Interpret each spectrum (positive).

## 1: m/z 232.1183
m/z 55.0547, Int. 225 C4H7+
m/z 70.0652, Int. 638 C4H8N+
m/z 72.0810, Int. 435 C4H10N+
m/z 84.0809, Int. 878 C5H10N+
m/z 86.0600, Int. 369 C4H8NO+
m/z 86.0965, Int. 537 C5H12N+
m/z 100.0756, Int. 555 C5H10NO+
m/z 101.0597, Int. 392 C5H9O2+
m/z 102.0550, Int. 316 C4H8NO2+
m/z 112.0756, Int. 269 C6H10NO+
m/z 116.0705, Int. 443 C5H10NO2+
m/z 128.0703, Int. 435 C6H10NO2+
m/z 128.1068, Int. 999 C7H14NO+
m/z 144.1018, Int. 240 C7H14NO2+ (C3H4O3 lost)
m/z 168.1020, Int. 692 C9H14NO2+ (CH2O2 + H2O lost)
m/z 186.0762, Int. 329 C8H12NO4+ (C2H6O lost)
m/z 186.1124, Int. 545 C9H16NO3+ (CH2O2 lost)
m/z 186.1484, Int. 416
m/z 196.0970, Int. 372 C10H14NO3+ (2 H2O lost)
m/z 214.1076, Int. 314 C10H16NO4+ (H2O lost)
m/z 214.1432, Int. 362
m/z 232.1176, Int. 702 C10H18NO5+ precursor
Result: Likely formula C10H17NO5 ([M+H]+, ion C10H18NO5+). Class: Carboxylic acids and derivatives. Estimated probability 0.83. Retention 0.4 min.

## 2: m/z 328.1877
m/z 70.0655, Int. 435 C4H8N+
m/z 72.0810, Int. 101 C4H10N+
m/z 84.0808, Int. 410 C5H10N+
m/z 86.0602, Int. 40
m/z 95.0603, Int. 91 C5H7N2+
m/z 110.0712, Int. 999 C5H8N3+
m/z 112.0868, Int. 47 C5H10N3+
m/z 116.0704, Int. 149 C5H10NO2+
m/z 120.0804, Int. 38
m/z 128.0708, Int. 33
m/z 129.0914, Int. 34
m/z 130.0863, Int. 121 C6H12NO2+
m/z 140.0701, Int. 43 C7H10NO2+
m/z 156.0768, Int. 823 C6H10N3O2+
m/z 166.0867, Int. 38
m/z 185.0928, Int. 37
m/z 213.1236, Int. 48 C10H17N2O3+
m/z 231.1337, Int. 88 C10H19N2O4+ (C5H7NO lost)
m/z 282.1806, Int. 205 C14H24N3O3+ (CH2O2 lost)
m/z 310.1304, Int. 100
m/z 311.1246, Int. 34
m/z 328.1861, Int. 935 C15H26N3O5+ precursor
Result: Tentative composition C15H26N3O5+. Estimated probability 0.66. Retention 0.5 min.

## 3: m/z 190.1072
m/z 55.0546, Int. 114 C4H7+
m/z 70.0655, Int. 217 C4H8N+
m/z 72.0810, Int. 449 C4H10N+
m/z 84.0809, Int. 999 C5H10N+
m/z 85.0649, Int. 102 C5H9O+
m/z 86.0965, Int. 505 C5H12N+
m/z 100.0755, Int. 371 C5H10NO+ (C3H6O3 lost)
m/z 101.0598, Int. 461 C5H9O2+ (C3H7NO2 lost)
m/z 102.0914, Int. 113 C5H12NO+ (C3H4O3 lost)
m/z 112.0758, Int. 369 C6H10NO+ (C2H6O3 lost)
m/z 126.0912, Int. 209 C7H12NO+ (CH2O2 + H2O lost)
m/z 129.1020, Int. 109
m/z 130.0863, Int. 246 C6H12NO2+ (C2H4O2 lost)
m/z 143.1267, Int. 179
m/z 144.0807, Int. 95
m/z 144.1018, Int. 495 C7H14NO2+ (CH2O2 lost)
m/z 144.1380, Int. 305
m/z 154.1225, Int. 420
m/z 162.0549, Int. 88
m/z 172.0971, Int. 97 C8H14NO3+ (H2O lost)
m/z 172.1328, Int. 375
m/z 190.1085, Int. 111 C8H16NO4+ precursor
Result: Composition C8H16NO4+; not identified further. Class: Carboxylic acids and derivatives. Estimated probability 1.00. Retention 0.5 min.

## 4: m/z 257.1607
m/z 70.0654, Int. 142 C4H8N+
m/z 84.0810, Int. 55 C5H10N+
m/z 100.0756, Int. 89 C5H10NO+
m/z 112.0757, Int. 30
m/z 116.0705, Int. 132 C5H10NO2+
m/z 142.0973, Int. 80 C6H12N3O+
m/z 149.0710, Int. 30
m/z 160.1081, Int. 76 C6H14N3O2+ (C5H7NO lost)
m/z 197.1283, Int. 369 C10H17N2O2+ (CH4N2O lost)
m/z 198.1123, Int. 999 C10H16NO3+ (CH5N3 lost)
m/z 199.1156, Int. 45
m/z 203.0812, Int. 36
m/z 239.1021, Int. 56
m/z 257.1609, Int. 776 C11H21N4O3+ precursor
Result: Likely formula C11H20N4O3 ([M+H]+, ion C11H21N4O3+). Class: Carboxylic acids and derivatives. Estimated probability 0.97. Retention 0.5 min.
Candidates for C11H20N4O3 [M+H]+, with the chance of each: N=C(N)NCCCCC(=O)N1CCCC1C(=O)O (in silico): 0.20; something else: 0.80

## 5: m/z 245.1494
m/z 55.0548, Int. 47 C4H7+
m/z 56.0498, Int. 27 C3H6N+
m/z 70.0654, Int. 92 C4H8N+
m/z 72.0809, Int. 35 C4H10N+
m/z 84.0809, Int. 128 C5H10N+
m/z 86.0600, Int. 33 C4H8NO+
m/z 86.0964, Int. 93 C5H12N+
m/z 100.0757, Int. 365 C5H10NO+
m/z 101.0597, Int. 163 C5H9O2+
m/z 116.0703, Int. 42 C5H10NO2+
m/z 118.0862, Int. 166 C5H12NO2+
m/z 121.0647, Int. 31 C8H9O+
m/z 128.0702, Int. 25 C6H10NO2+
m/z 129.1019, Int. 30 C6H13N2O+
m/z 130.0858, Int. 36 C6H12NO2+
m/z 131.0580, Int. 43
m/z 145.0971, Int. 46 C6H13N2O2+
m/z 182.1168, Int. 50 C10H16NO2+ (CH5NO2 lost)
m/z 200.0373, Int. 27
m/z 200.1280, Int. 243 C10H18NO3+ (CH3NO lost)
m/z 228.1219, Int. 62
m/z 245.1493, Int. 999 C11H21N2O4+ precursor
Result: Composition C11H21N2O4+; not identified further. Class: Carboxylic acids and derivatives. Estimated probability 1.00. Retention 0.5 min.

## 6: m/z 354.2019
m/z 70.0653, Int. 65 C4H8N+
m/z 84.0809, Int. 115 C5H10N+
m/z 86.0964, Int. 25
m/z 101.0596, Int. 29 C5H9O2+
m/z 110.0711, Int. 23
m/z 112.0757, Int. 24
m/z 125.0706, Int. 25 C6H9N2O+
m/z 130.0864, Int. 69 C6H12NO2+
m/z 191.1173, Int. 51 C11H15N2O+
m/z 225.1238, Int. 32 C11H17N2O3+
m/z 291.1697, Int. 621 C16H23N2O3+ (CH5NO2 lost)
m/z 292.1721, Int. 43
m/z 309.1812, Int. 117 C16H25N2O4+ (CH3NO lost)
m/z 310.2121, Int. 24
m/z 337.1759, Int. 26 C17H25N2O5+ (NH3 lost)
m/z 354.2025, Int. 999 C17H28N3O5+ precursor
Result: Tentative composition C17H28N3O5+. Estimated probability 0.64. Retention 0.5 min.

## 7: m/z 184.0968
m/z 57.0703, Int. 34 C4H9+
m/z 67.0545, Int. 46 C5H7+
m/z 70.0655, Int. 98 C4H8N+
m/z 72.0808, Int. 35 C4H10N+
m/z 84.0806, Int. 67 C5H10N+
m/z 86.0965, Int. 255 C5H12N+ (C4H2O3 lost)
m/z 95.0491, Int. 107 C6H7O+ (C3H7NO2 lost)
m/z 96.0806, Int. 44 C6H10N+ (C3H4O3 lost)
m/z 113.0593, Int. 45 C6H9O2+ (C3H5NO lost)
m/z 114.0547, Int. 49 C5H8NO2+ (C4H6O lost)
m/z 124.0389, Int. 38 C6H6NO2+ (C3H8O lost)
m/z 124.0756, Int. 579 C7H10NO+ (C2H4O2 lost)
m/z 126.0547, Int. 96 C6H8NO2+ (C3H6O lost)
m/z 138.0549, Int. 76 C7H8NO2+ (C2H6O lost)
m/z 138.0912, Int. 77 C8H12NO+ (CH2O2 lost)
m/z 139.0864, Int. 34
m/z 142.0865, Int. 97 C7H12NO2+ (C2H2O lost)
m/z 148.0394, Int. 86
m/z 166.0498, Int. 290
m/z 166.0859, Int. 133 C9H12NO2+ (H2O lost)
m/z 166.0977, Int. 67
m/z 184.0964, Int. 999 C9H14NO3+ precursor
Result: Composition C9H14NO3+; not identified further. Estimated probability 1.00. Retention 0.5 min.
Candidates for C9H15NO4 [M+H-H2O]+, with the chance of each: CC(=CC(=O)NCCC(=O)O)CCO (in silico): 0.12; something else: 0.88

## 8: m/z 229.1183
m/z 69.0702, Int. 60 C5H9+
m/z 70.0654, Int. 390 C4H8N+
m/z 72.0810, Int. 37
m/z 84.0808, Int. 75 C5H10N+
m/z 86.0600, Int. 64 C4H8NO+
m/z 86.0965, Int. 92 C5H12N+
m/z 96.0808, Int. 34
m/z 114.0548, Int. 66 C5H8NO2+
m/z 114.0915, Int. 175 C6H12NO+
m/z 116.0706, Int. 999 C5H10NO2+
m/z 132.1019, Int. 34
m/z 133.0317, Int. 150
m/z 141.1023, Int. 54 C7H13N2O+ (C3H4O3 lost)
m/z 166.0859, Int. 54 C9H12NO2+ (CH5NO2 lost)
m/z 183.1128, Int. 36
m/z 184.0427, Int. 57
m/z 184.0967, Int. 329 C9H14NO3+ (CH3NO lost)
m/z 192.1129, Int. 98
m/z 210.1252, Int. 73
m/z 212.0918, Int. 678 C10H14NO4+ (NH3 lost)
m/z 212.1276, Int. 423
m/z 229.1178, Int. 51 C10H17N2O4+ precursor
Result: Likely formula C10H16N2O4 ([M+H]+, ion C10H17N2O4+). Estimated probability 0.98. Retention 0.6 min.
Candidates for C10H16N2O4 [M+H]+, with the chance of each: CC(CC(N)=O)C(=O)N1CCCC1C(=O)O: 0.33; NC(=O)CCCC(=O)N1CCCC1C(=O)O (in silico): 0.03; something else: 0.64

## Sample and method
Organism: Mus musculus
Acquired on: Q Exactive
This injection: treatment: BBS (control); sleep: sleep deprivation; material: stool; extract: methanol-water (1:1); method: C18 reverse phase, positive mode, Q Exactive; strain: C57BL/6N; latitude and longitude as deposited: 42.06 N, 87.67 W; time: surgery
Title: ONR Primary - Stool
Keywords: sleep, GNPS, ONR, Stool, Metabolomics
